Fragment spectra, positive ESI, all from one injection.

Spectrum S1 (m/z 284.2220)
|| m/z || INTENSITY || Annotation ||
|| 83.0856 || 7 || C6H11+ ||
|| 93.0698 || 4 ||  ||
|| 98.0964 || 5 || C6H12N+ ||
|| 100.1121 || 14 || C6H14N+ ||
|| 121.1013 || 6 || C9H13+ ||
|| 138.1277 || 27 || C9H16N+ ||
|| 139.1116 || 4 ||  ||
|| 166.1227 || 18 || C10H16NO+ ||
|| 184.1331 || 100 || C10H18NO2+ ||
|| 185.1367 || 4 ||  ||
|| 238.2173 || 2 ||  ||
|| 266.2109 || 25 || C16H28NO2+ ||
|| 267.2160 || 2 ||  ||
|| 284.2234 || 8 || C16H30NO3+ precursor ||
Annotation?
Likely formula C16H29NO3 ([M+H]+, ion C16H30NO3+). Likely class: Fatty Acyls. RT 4.7 min.
Structure candidates for C16H29NO3 [M+H]+, most likely first: O=C(O)CCCCCCCCC(=O)NC1CCCCC1 (in silico) (19%) | none of these (81%)

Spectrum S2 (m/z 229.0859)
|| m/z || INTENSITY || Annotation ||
|| 56.0475 || 4 ||  ||
|| 59.9208 || 4 ||  ||
|| 78.1003 || 3 ||  ||
|| 81.0333 || 5 || C5H5O+ ||
|| 91.8681 || 7 ||  ||
|| 107.0491 || 81 || C7H7O+ ||
|| 109.0282 || 9 || C6H5O2+ ||
|| 114.9257 || 4 ||  ||
|| 127.1503 || 4 ||  ||
|| 135.0439 || 100 || C8H7O2+ ||
|| 212.0644 || 7 ||  ||
|| 229.0851 || 17 || C14H13O3+ precursor ||
Identity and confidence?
Likely formula C14H12O3 ([M+H]+, ion C14H13O3+). RT 4.5 min.
Structure candidates for C14H12O3 [M+H]+, most likely first: 4-(2,3-dihydro-1,4-benzodioxin-3-yl)phenol, Oc1ccc(C2COc3ccccc3O2)cc1 (18%) | none of these (82%)

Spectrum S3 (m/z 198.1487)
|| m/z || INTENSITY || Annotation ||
|| 70.9332 || 4 ||  ||
|| 71.0496 || 11 || C4H7O+ ||
|| 74.0966 || 3 ||  ||
|| 83.0856 || 8 || C6H11+ ||
|| 99.0441 || 100 || C5H7O2+ ||
|| 100.1121 || 68 || C6H14N+ ||
|| 129.9638 || 4 ||  ||
|| 198.1486 || 14 || C11H20NO2+ precursor ||
What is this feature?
The ion is C11H20NO2+. RT 3.1 min.

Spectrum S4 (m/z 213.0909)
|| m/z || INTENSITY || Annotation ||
|| 65.0389 || 2 ||  ||
|| 72.0810 || 3 ||  ||
|| 84.9598 || 6 ||  ||
|| 86.0965 || 4 ||  ||
|| 91.0543 || 42 || C7H7+ ||
|| 107.0490 || 3 ||  ||
|| 119.0492 || 100 || C8H7O+ ||
|| 120.0525 || 4 ||  ||
|| 137.0597 || 51 || C8H9O2+ ||
|| 167.0853 || 2 ||  ||
|| 168.1381 || 2 ||  ||
|| 195.0807 || 4 ||  ||
|| 213.0910 || 55 || C14H13O2+ precursor ||
Identity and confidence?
The ion is C14H13O2+. RT 3.0 min.

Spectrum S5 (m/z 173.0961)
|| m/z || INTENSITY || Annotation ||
|| 79.0546 || 1 ||  ||
|| 105.0695 || 2 ||  ||
|| 117.0699 || 7 || C9H9+ ||
|| 122.0193 || 3 ||  ||
|| 129.0697 || 1 ||  ||
|| 130.0782 || 2 ||  ||
|| 131.0492 || 6 || C9H7O+ ||
|| 144.0570 || 14 || C10H8O+• ||
|| 145.0648 || 41 || C10H9O+ ||
|| 145.1012 || 32 || C11H13+ ||
|| 146.0680 || 3 ||  ||
|| 146.1045 || 2 ||  ||
|| 150.0141 || 4 ||  ||
|| 155.0607 || 2 ||  ||
|| 155.0855 || 11 || C12H11+ ||
|| 158.0727 || 31 || C11H10O+• ||
|| 159.0759 || 2 ||  ||
|| 173.0961 || 100 || C12H13O+ precursor ||
What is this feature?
The ion is C12H13O+. RT 4.7 min.

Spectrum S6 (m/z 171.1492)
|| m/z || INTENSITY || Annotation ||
|| 55.0548 || 6 || C4H7+ ||
|| 72.0447 || 69 || C3H6NO+ ||
|| 83.0857 || 19 || C6H11+ ||
|| 89.0710 || 100 || C3H9N2O+ ||
|| 148.9771 || 4 ||  ||
|| 171.1493 || 98 || C9H19N2O+ precursor ||
Annotation?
Likely formula C9H18N2O ([M+H]+, ion C9H19N2O+). RT 3.2 min.
Structure candidates for C9H18N2O [M+H]+, most likely first: 3-Cyclohexyl-1,1-dimethylurea, CN(C)C(=O)NC1CCCCC1 (28%) | none of these (72%)

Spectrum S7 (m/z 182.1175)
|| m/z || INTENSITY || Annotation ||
|| 55.0546 || 4 || C4H7+ ||
|| 60.9230 || 3 ||  ||
|| 61.8929 || 3 ||  ||
|| 68.0950 || 3 ||  ||
|| 69.8962 || 3 ||  ||
|| 82.0285 || 6 || C4H4NO+ ||
|| 83.0129 || 28 || C4H3O2+ ||
|| 83.0857 || 18 || C6H11+ ||
|| 91.8673 || 4 ||  ||
|| 96.8902 || 3 ||  ||
|| 100.0393 || 100 || C4H6NO2+ ||
|| 113.9638 || 6 ||  ||
|| 131.9748 || 4 ||  ||
|| 141.9779 || 5 ||  ||
|| 160.0521 || 4 ||  ||
|| 176.9810 || 5 ||  ||
|| 182.1175 || 31 || C10H16NO2+ precursor ||
Annotation?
Likely formula C10H15NO2 ([M+H]+, ion C10H16NO2+). RT 2.8 min.
Structure candidates for C10H15NO2 [M+H]+, most likely first: O=CC=CC(=O)NC1CCCCC1 (in silico) (14%) | none of these (86%)

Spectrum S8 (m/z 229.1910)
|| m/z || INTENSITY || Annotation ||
|| 58.0655 || 5 || C3H8N+ ||
|| 74.0603 || 45 || C3H8NO+ ||
|| 91.8638 || 4 ||  ||
|| 96.0810 || 5 || C6H10N+ ||
|| 97.0763 || 9 || C5H9N2+ ||
|| 98.0960 || 4 || C6H12N+ ||
|| 98.9805 || 5 ||  ||
|| 112.0993 || 35 ||  ||
|| 116.1070 || 100 || C6H14NO+ ||
|| 153.1385 || 13 || C9H17N2+ ||
|| 154.1223 || 11 || C9H16NO+ ||
|| 155.1175 || 30 || C8H15N2O+ ||
|| 160.9247 || 5 ||  ||
|| 169.1007 || 11 ||  ||
|| 170.1413 || 19 ||  ||
|| 181.0406 || 5 ||  ||
|| 206.9280 || 5 ||  ||
|| 229.1906 || 36 || C12H25N2O2+ precursor ||
What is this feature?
The ion is C12H25N2O2+. RT 4.0 min.

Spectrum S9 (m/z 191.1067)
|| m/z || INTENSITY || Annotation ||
|| 59.0496 || 33 || C3H7O+ ||
|| 81.0698 || 5 || C6H9+ ||
|| 107.0490 || 21 || C7H7O+ ||
|| 113.9018 || 4 ||  ||
|| 120.8389 || 4 ||  ||
|| 121.0648 || 11 || C8H9O+ ||
|| 123.0438 || 27 || C7H7O2+ ||
|| 133.0649 || 24 || C9H9O+ ||
|| 135.0436 || 19 || C8H7O2+ ||
|| 145.0649 || 15 || C10H9O+ ||
|| 145.1013 || 16 || C11H13+ ||
|| 147.0805 || 45 || C10H11O+ ||
|| 149.0598 || 49 || C9H9O2+ ||
|| 150.1275 || 15 ||  ||
|| 158.0726 || 10 || C11H10O+• ||
|| 173.0963 || 54 || C12H13O+ ||
|| 191.1064 || 100 || C12H15O2+ precursor ||
Identity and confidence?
The ion is C12H15O2+. RT 4.7 min.

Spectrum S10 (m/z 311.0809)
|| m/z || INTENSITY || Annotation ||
|| 68.0498 || 5 ||  ||
|| 92.0495 || 18 || C6H6N+ ||
|| 108.0444 || 44 || C6H6NO+ ||
|| 110.0600 || 3 || C6H8NO+ ||
|| 127.0500 || 2 || C5H7N2O2+ ||
|| 154.0613 || 4 || C6H8N3O2+ ||
|| 155.0689 || 6 ||  ||
|| 156.0114 || 72 || C6H6NO2S+ ||
|| 156.0768 || 100 || C6H10N3O2+ ||
|| 157.0151 || 2 ||  ||
|| 157.0806 || 3 ||  ||
|| 173.0582 || 4 ||  ||
|| 218.0231 || 13 || C6H8N3O4S+ ||
|| 230.0799 || 3 ||  ||
|| 236.0336 || 5 ||  ||
|| 245.1034 || 19 || C12H13N4O2+ ||
|| 311.0808 || 96 || C12H15N4O4S+ precursor ||
Identity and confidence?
[M+H]+ of Sulfadimethoxine (C12H14N4O4S); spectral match. COc1cc(NS(=O)(=O)c2ccc(N)cc2)nc(OC)n1 The isomer Sulfadoxine (COc1ncnc(NS(=O)(=O)c2ccc(N)cc2)c1OC) fits about as well. (Benzenoids / Benzene and substituted derivatives). RT 3.6 min.

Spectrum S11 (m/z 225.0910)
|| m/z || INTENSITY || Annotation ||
|| 55.0183 || 7 || C3H3O+ ||
|| 141.0696 || 15 || C11H9+ ||
|| 153.0699 || 7 || C12H9+ ||
|| 154.0781 || 35 || C12H10+• ||
|| 157.0646 || 10 || C11H9O+ ||
|| 165.0550 || 10 ||  ||
|| 165.0693 || 11 || C13H9+ ||
|| 167.0855 || 17 || C13H11+ ||
|| 169.1014 || 63 || C13H13+ ||
|| 178.0780 || 11 || C14H10+• ||
|| 179.0854 || 65 || C14H11+ ||
|| 181.0650 || 11 || C13H9O+ ||
|| 182.0724 || 50 || C13H10O+• ||
|| 197.0962 || 100 || C14H13O+ ||
|| 198.1003 || 10 ||  ||
|| 207.0801 || 15 || C15H11O+ ||
|| 210.0678 || 10 || C14H10O2+• ||
|| 225.0923 || 84 || C15H13O2+ precursor ||
Which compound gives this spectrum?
The ion is C15H13O2+. RT 3.2 min.

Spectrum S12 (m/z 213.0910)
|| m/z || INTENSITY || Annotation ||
|| 55.0183 || 7 || C3H3O+ ||
|| 84.9598 || 13 ||  ||
|| 91.0543 || 16 || C7H7+ ||
|| 119.0490 || 20 || C8H7O+ ||
|| 129.0700 || 6 || C10H9+ ||
|| 137.0593 || 12 || C8H9O2+ ||
|| 144.0569 || 7 || C10H8O+• ||
|| 152.0618 || 5 || C12H8+• ||
|| 155.0861 || 5 || C12H11+ ||
|| 157.0646 || 13 || C11H9O+ ||
|| 157.1020 || 7 || C12H13+ ||
|| 167.0857 || 30 || C13H11+ ||
|| 170.0727 || 10 || C12H10O+• ||
|| 171.0800 || 9 || C12H11O+ ||
|| 185.0963 || 36 || C13H13O+ ||
|| 195.0798 || 25 || C14H11O+ ||
|| 198.0680 || 10 || C13H10O2+• ||
|| 213.0911 || 100 || C14H13O2+ precursor ||
What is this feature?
The ion is C14H13O2+. RT 3.5 min.

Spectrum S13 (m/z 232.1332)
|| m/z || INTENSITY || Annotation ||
|| 55.0546 || 4 ||  ||
|| 83.0857 || 8 || C6H11+ ||
|| 132.0443 || 18 || C8H6NO+ ||
|| 133.0283 || 100 || C8H5O2+ ||
|| 134.0319 || 3 ||  ||
|| 150.0549 || 33 || C8H8NO2+ ||
|| 232.1331 || 60 || C14H18NO2+ precursor ||
Which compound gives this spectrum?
Likely formula C14H17NO2 ([M+H]+, ion C14H18NO2+). RT 4.0 min.
Structure candidates for C14H17NO2 [M+H]+, most likely first: 3-(cyclohexylamino)-3H-2-benzofuran-1-one, O=C1OC(NC2CCCCC2)c2ccccc21 (31%) | 2-cyclohexyl-3-hydroxy-3H-isoindol-1-one, O=C1c2ccccc2C(O)N1C1CCCCC1 (3%) | none of these (66%)

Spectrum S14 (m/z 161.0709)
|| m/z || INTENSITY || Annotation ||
|| 56.9652 || 4 ||  ||
|| 84.9598 || 2 ||  ||
|| 91.8670 || 2 ||  ||
|| 106.0650 || 27 || C7H8N+ ||
|| 132.0679 || 9 || C8H8N2+• ||
|| 133.0760 || 73 || C8H9N2+ ||
|| 134.0794 || 3 ||  ||
|| 161.0710 || 100 || C9H9N2O+ precursor ||
Annotation?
Likely formula C9H8N2O ([M+H]+, ion C9H9N2O+). RT 2.8 min.
Structure candidates for C9H8N2O [M+H]+, most likely first: N-(1H-indol-3-yl)formamide, O=CNc1c[nH]c2ccccc12 (20%) | 4-(1,3-oxazol-5-yl)aniline, Nc1ccc(-c2cnco2)cc1 (4%) | none of these (76%)

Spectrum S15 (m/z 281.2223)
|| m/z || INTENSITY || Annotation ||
|| 81.0699 || 6 || C6H9+ ||
|| 83.0492 || 2 ||  ||
|| 84.0810 || 5 || C5H10N+ ||
|| 94.0651 || 8 || C6H8N+ ||
|| 96.0808 || 5 || C6H10N+ ||
|| 97.0649 || 7 || C6H9O+ ||
|| 112.0757 || 100 || C6H10NO+ ||
|| 113.0792 || 3 ||  ||
|| 114.0914 || 37 || C6H12NO+ ||
|| 123.1168 || 60 || C9H15+ ||
|| 124.1202 || 3 ||  ||
|| 143.8112 || 3 ||  ||
|| 154.1224 || 11 || C9H16NO+ ||
|| 168.1381 || 38 || C10H18NO+ ||
|| 281.2222 || 65 || C16H29N2O2+ precursor ||
What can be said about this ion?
The ion is C16H29N2O2+. RT 3.4 min.

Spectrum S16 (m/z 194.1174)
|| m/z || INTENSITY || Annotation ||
|| 58.0656 || 19 || C3H8N+ ||
|| 64.9778 || 2 ||  ||
|| 84.9597 || 8 ||  ||
|| 102.9701 || 2 ||  ||
|| 107.0490 || 3 || C7H7O+ ||
|| 135.0439 || 60 || C8H7O2+ ||
|| 136.0474 || 2 ||  ||
|| 194.1175 || 100 || C11H16NO2+ precursor ||
Best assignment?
The ion is C11H16NO2+. RT 3.8 min.
Structure candidates for C11H16NO2 [M]+, most likely first: (4-carboxyphenyl)methyl-trimethylazanium, C[N+](C)(C)Cc1ccc(C(=O)O)cc1 (32%) | (3-carboxyphenyl)methyl-trimethylazanium, C[N+](C)(C)Cc1cccc(C(=O)O)c1 (5%) | none of these (63%)

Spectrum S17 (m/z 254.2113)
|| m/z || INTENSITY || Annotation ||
|| 83.0856 || 10 || C6H11+ ||
|| 85.9113 || 5 ||  ||
|| 100.1120 || 100 || C6H14N+ ||
|| 109.1012 || 40 || C8H13+ ||
|| 172.1338 || 5 || C9H18NO2+ ||
|| 254.2114 || 53 || C15H28NO2+ precursor ||
Which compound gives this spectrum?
The ion is C15H28NO2+. RT 4.5 min.

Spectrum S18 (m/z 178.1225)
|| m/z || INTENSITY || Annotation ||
|| 58.0292 || 56 || C2H4NO+ ||
|| 72.0446 || 52 || C3H6NO+ ||
|| 72.0725 || 3 ||  ||
|| 79.0544 || 14 || C6H7+ ||
|| 87.1003 || 4 ||  ||
|| 91.0541 || 7 || C7H7+ ||
|| 91.8657 || 4 ||  ||
|| 93.1307 || 3 ||  ||
|| 119.0490 || 16 || C8H7O+ ||
|| 121.1009 || 7 || C9H13+ ||
|| 147.0805 || 86 || C10H11O+ ||
|| 167.9936 || 4 ||  ||
|| 178.1226 || 100 || C11H16NO+ precursor ||
What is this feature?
Likely formula C11H15NO ([M+H]+, ion C11H16NO+). RT 4.2 min.
Structure candidates for C11H15NO [M+H]+, most likely first: N-methyl-4-propylbenzamide, CCCc1ccc(C(=O)NC)cc1 (10%) | N-methyl-4-propan-2-ylbenzamide, CNC(=O)c1ccc(C(C)C)cc1 (4%) | none of these (86%)

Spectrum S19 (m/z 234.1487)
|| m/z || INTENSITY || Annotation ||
|| 84.9596 || 6 ||  ||
|| 86.0688 || 6 ||  ||
|| 107.0491 || 100 || C7H7O+ ||
|| 127.8909 || 6 ||  ||
|| 128.1067 || 46 || C7H14NO+ ||
|| 140.1063 || 9 || C8H14NO+ ||
|| 234.1494 || 13 || C14H20NO2+ precursor ||
Identity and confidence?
The ion is C14H20NO2+. RT 4.6 min.

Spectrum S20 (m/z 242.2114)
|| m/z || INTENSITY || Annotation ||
|| 83.0857 || 22 || C6H11+ ||
|| 93.9447 || 5 ||  ||
|| 97.1011 || 18 || C7H13+ ||
|| 100.1120 || 100 || C6H14N+ ||
|| 121.0286 || 7 ||  ||
|| 125.0959 || 19 || C8H13O+ ||
|| 142.1219 || 8 || C8H16NO+ ||
|| 143.9449 || 6 ||  ||
|| 149.0231 || 17 ||  ||
|| 150.9096 || 6 ||  ||
|| 224.2011 || 30 || C14H26NO+ ||
|| 242.2111 || 52 || C14H28NO2+ precursor ||
Which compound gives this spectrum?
Likely formula C14H27NO2 ([M+H]+, ion C14H28NO2+). RT 4.1 min.
Structure candidates for C14H27NO2 [M+H]+, most likely first: O=C(CCCCCCCO)NC1CCCCC1 (in silico) (15%) | none of these (85%)

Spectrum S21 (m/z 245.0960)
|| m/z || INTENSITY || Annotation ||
|| 202.0770 || 20 || C16H10+• ||
|| 215.0856 || 6 || C17H11+ ||
|| 217.1013 || 67 || C17H13+ ||
|| 218.1064 || 8 ||  ||
|| 226.0775 || 8 || C18H10+• ||
|| 227.0857 || 23 || C18H11+ ||
|| 228.0922 || 7 || C18H12+• ||
|| 232.8056 || 6 ||  ||
|| 245.0962 || 100 || C18H13O+ precursor ||
Best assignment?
The ion is C18H13O+. Likely class: Phenanthrenes and derivatives. RT 4.8 min.

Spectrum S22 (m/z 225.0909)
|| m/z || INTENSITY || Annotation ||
|| 55.0183 || 13 || C3H3O+ ||
|| 91.0543 || 21 || C7H7+ ||
|| 119.0492 || 37 || C8H7O+ ||
|| 137.0598 || 13 || C8H9O2+ ||
|| 141.0695 || 9 || C11H9+ ||
|| 154.0776 || 10 || C12H10+• ||
|| 169.0642 || 10 || C12H9O+ ||
|| 169.1007 || 12 || C13H13+ ||
|| 178.0775 || 12 || C14H10+• ||
|| 179.0854 || 59 || C14H11+ ||
|| 181.0646 || 15 || C13H9O+ ||
|| 182.0726 || 32 || C13H10O+• ||
|| 183.0794 || 10 ||  ||
|| 197.0589 || 16 || C13H9O2+ ||
|| 197.0956 || 31 || C14H13O+ ||
|| 207.0796 || 29 || C15H11O+ ||
|| 210.0674 || 27 || C14H10O2+• ||
|| 225.0910 || 100 || C15H13O2+ precursor ||
Which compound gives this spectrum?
The ion is C15H13O2+. RT 2.7 min.

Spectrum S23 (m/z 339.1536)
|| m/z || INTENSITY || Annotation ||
|| 107.0491 || 68 || C7H7O+ ||
|| 151.0323 || 28 || C7H7N2S+ ||
|| 209.0779 || 6 ||  ||
|| 233.1108 || 100 || C13H17N2S+ ||
|| 234.1154 || 6 ||  ||
What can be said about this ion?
Likely formula C20H22N2OS ([M+H]+, ion C20H23N2OS+). RT 4.1 min.

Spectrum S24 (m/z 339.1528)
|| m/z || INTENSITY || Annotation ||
|| 107.0491 || 29 || C7H7O+ ||
|| 151.0325 || 28 || C7H7N2S+ ||
|| 233.1108 || 100 || C13H17N2S+ ||
|| 234.1142 || 8 ||  ||
|| 339.1527 || 27 || C20H23N2OS+ precursor ||
Identity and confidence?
Likely formula C20H22N2OS ([M+H]+, ion C20H23N2OS+). RT 4.6 min.

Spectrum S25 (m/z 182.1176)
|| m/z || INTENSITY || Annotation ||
|| 55.0548 || 9 || C4H7+ ||
|| 83.0857 || 31 || C6H11+ ||
|| 98.0237 || 8 || C4H4NO2+ ||
|| 100.0393 || 100 || C4H6NO2+ ||
|| 113.9635 || 7 ||  ||
|| 123.0803 || 5 || C8H11O+ ||
|| 141.0694 || 5 ||  ||
|| 182.1177 || 68 || C10H16NO2+ precursor ||
Which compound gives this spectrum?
Likely formula C10H15NO2 ([M+H]+, ion C10H16NO2+). RT 3.5 min.
Structure candidates for C10H15NO2 [M+H]+, most likely first: O=CC=CC(=O)NC1CCCCC1 (in silico) (14%) | none of these (86%)

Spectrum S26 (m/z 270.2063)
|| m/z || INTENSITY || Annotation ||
|| 55.0547 || 3 ||  ||
|| 79.0544 || 3 ||  ||
|| 83.0856 || 10 || C6H11+ ||
|| 98.0965 || 3 ||  ||
|| 100.1120 || 15 || C6H14N+ ||
|| 107.0856 || 5 || C8H11+ ||
|| 124.1121 || 15 || C8H14N+ ||
|| 125.0961 || 4 ||  ||
|| 152.1069 || 27 || C9H14NO+ ||
|| 153.1096 || 2 ||  ||
|| 170.1174 || 100 || C9H16NO2+ ||
|| 171.1210 || 4 ||  ||
|| 224.2007 || 2 ||  ||
|| 252.1956 || 29 || C15H26NO2+ ||
|| 253.1985 || 3 ||  ||
|| 270.2059 || 6 || C15H28NO3+ precursor ||
What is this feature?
Likely formula C15H27NO3 ([M+H]+, ion C15H28NO3+). RT 4.4 min.

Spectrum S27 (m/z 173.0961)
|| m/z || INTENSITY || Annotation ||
|| 91.0544 || 5 || C7H7+ ||
|| 95.0490 || 3 ||  ||
|| 99.0033 || 3 ||  ||
|| 105.0335 || 100 || C7H5O+ ||
|| 106.0368 || 4 ||  ||
|| 117.0697 || 3 ||  ||
|| 122.0191 || 11 ||  ||
|| 129.0696 || 2 ||  ||
|| 132.0037 || 2 ||  ||
|| 145.0650 || 3 ||  ||
|| 145.1014 || 2 ||  ||
|| 150.0142 || 15 ||  ||
|| 155.0852 || 3 ||  ||
|| 173.0958 || 10 || C12H13O+ precursor ||
Identity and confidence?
The ion is C12H13O+. RT 3.9 min.

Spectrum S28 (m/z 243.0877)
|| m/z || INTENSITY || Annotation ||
|| 172.0869 || 20 || C10H10N3+ ||
|| 173.0900 || 1 ||  ||
|| 174.1027 || 1 ||  ||
|| 190.0972 || 1 ||  ||
|| 198.0660 || 3 || C11H8N3O+ ||
|| 200.0819 || 4 || C11H10N3O+ ||
|| 216.0769 || 17 || C11H10N3O2+ ||
|| 217.0801 || 1 ||  ||
|| 218.0932 || 1 ||  ||
|| 243.0878 || 100 || C12H11N4O2+ precursor ||
What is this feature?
C12H10N4O2, seen as [M+H]+. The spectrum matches lumichrome, Cc1cc2nc3[nH]c(=O)[nH]c(=O)c3nc2cc1C (MSI level 2). Belongs to Organoheterocyclic compounds > Pteridines and derivatives. RT 3.2 min.

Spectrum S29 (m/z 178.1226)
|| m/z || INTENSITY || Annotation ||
|| 55.0548 || 5 || C4H7+ ||
|| 83.0857 || 13 || C6H11+ ||
|| 96.0444 || 100 || C5H6NO+ ||
|| 119.0493 || 17 || C8H7O+ ||
|| 129.0224 || 6 ||  ||
|| 161.0953 || 5 || C11H13O+ ||
|| 168.1001 || 5 ||  ||
|| 172.9524 || 6 ||  ||
|| 178.1227 || 49 || C11H16NO+ precursor ||
Which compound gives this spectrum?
Likely formula C11H15NO ([M+H]+, ion C11H16NO+). RT 3.6 min.

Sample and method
Sample origin: Marinobacter
Mass spectrometer: Q Exactive
Preparation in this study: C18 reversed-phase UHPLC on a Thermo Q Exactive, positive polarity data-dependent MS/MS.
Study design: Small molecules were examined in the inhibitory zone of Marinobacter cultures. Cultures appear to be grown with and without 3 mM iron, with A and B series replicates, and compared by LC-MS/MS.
Title: Bacterial inhibitory zone exp 20190118
MassIVE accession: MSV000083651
